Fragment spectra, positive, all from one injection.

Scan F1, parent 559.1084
strong (>30%): 277.0136 379.0447 [C20H11O8+ (C6H12O6 lost)] 337.0344 289.0133 247.0392 307.0602 [C18H11O5+] 367.0814 [C20H15O7+ (C6H8O7 lost)]
medium (5-30%): 307.0239 319.0238 349.0707 [C20H13O6+] 229.0286 325.0706 [C18H13O6+] 289.0494 187.0180 265.0500 [C16H9O4+] 205.0288 397.0552 [C20H13O9+ (C6H10O5 lost)] 199.0184 361.0338 259.0390 163.0185 331.0611 [C20H11O5+] 301.0500 277.0486 217.0291 241.0285 145.0079 249.0184 235.0020 261.0176 259.0030 271.0376 223.0393 331.0234 295.0251
weak (<5%): 271.0036
Call: Precursor ion composition C26H23O14+; no structure assigned. Eluted at 110 s.

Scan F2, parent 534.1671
strong (>30%): 145.0495 [C6H9O4+] 127.0390 [C6H7O3+] 85.0289 [C4H5O2+] 175.0237 [C6H7O6+] 97.0288 [C5H5O2+] 147.0287 [C5H7O5+] 193.0340 [C6H9O7+] 129.0182 [C5H5O4+] 337.0778 [C12H17O11+ (C6H15NO6 lost)] 109.0286 [C6H5O2+]
medium (5-30%): 163.0599 [C6H11O5+] 157.0131 [C6H5O5+] 319.0654 180.0873 [C6H14NO5+] 351.0587 273.0603 [C11H13O8+] 301.0563 255.0496 [C11H11O7+] 291.0712 [C11H15O9+] 91.0392 [C3H7O3+]
weak (<5%): 69.0341 [C4H5O+] 193.0710 [C7H13O6+] 157.0495 [C7H9O4+] 255.9734 249.1583 99.0444 [C5H7O2+] 122.1197 111.8816 298.0484
Call: Ion C18H32NO17+, likely [M+NH4]+ of C18H28O17; structure open. (p = 0.96). Eluted at 114 s.
Structure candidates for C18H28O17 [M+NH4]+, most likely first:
- O=C(O)CC(O)(CC(=O)OCC1OC(OC2(CO)OC(CO)C(O)C2O)C(O)C(O)C1O)C(=O)O: 13%
- O=C(O)CC(O)(CC(=O)OC1C(O)C(CO)OC1(CO)OC1OC(CO)C(O)C(O)C1O)C(=O)O: 6%
- O=C(O)CC(O)(CC(=O)OC1C(OC2C(CO)OC(O)C(O)C2O)OC(CO)C(O)C1O)C(=O)O: 5%
- O=C(O)CC(O)(CC(=O)OCC1(OC2OC(CO)C(O)C(O)C2O)OC(CO)C(O)C1O)C(=O)O: 5%
- O=C(O)CC(O)(CC(=O)OC1C(O)C(CO)OC(OC2OC(CO)C(O)C(O)C2O)C1O)C(=O)O: 5%
- something else: 66%

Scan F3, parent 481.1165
strong (>30%): 481.1154 [C16H26NaO15+ precursor] 319.0635 [C10H16NaO10+ (C6H10O5 lost)]
medium (5-30%): 347.0946 [C12H20NaO10+ (C4H6O5 lost)] 301.0528 [C10H14NaO9+ (C6H12O6 lost)] 157.0107 [C4H6NaO5+]
weak (<5%): 185.0416 [C6H10NaO5+] 203.0517 421.0934 463.1007
Call: Ion C16H26NaO15+, likely [M+Na]+ of C16H26O15; structure open. (p = 0.99). Eluted at 114 s.
Structure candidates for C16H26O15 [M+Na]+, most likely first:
- O=C(O)CC(O)C(=O)OCC1OC(O)C(O)C(O)C1OC1OC(CO)C(O)C(O)C1O: 13%
- O=C(O)CC(O)C(=O)OCC1(OC2OC(CO)C(O)C(O)C2O)OC(CO)C(O)C1O: 6%
- O=C(O)CC(OC1OC(COC2OC(CO)C(O)C(O)C2O)C(O)C(O)C1O)C(=O)O: 5%
- something else: 76%

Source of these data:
Species: Vaccinium macrocarpon
Instrument: Orbitrap Fusion
Material: flower
Setting: botanical garden, adult live plants
Dataset: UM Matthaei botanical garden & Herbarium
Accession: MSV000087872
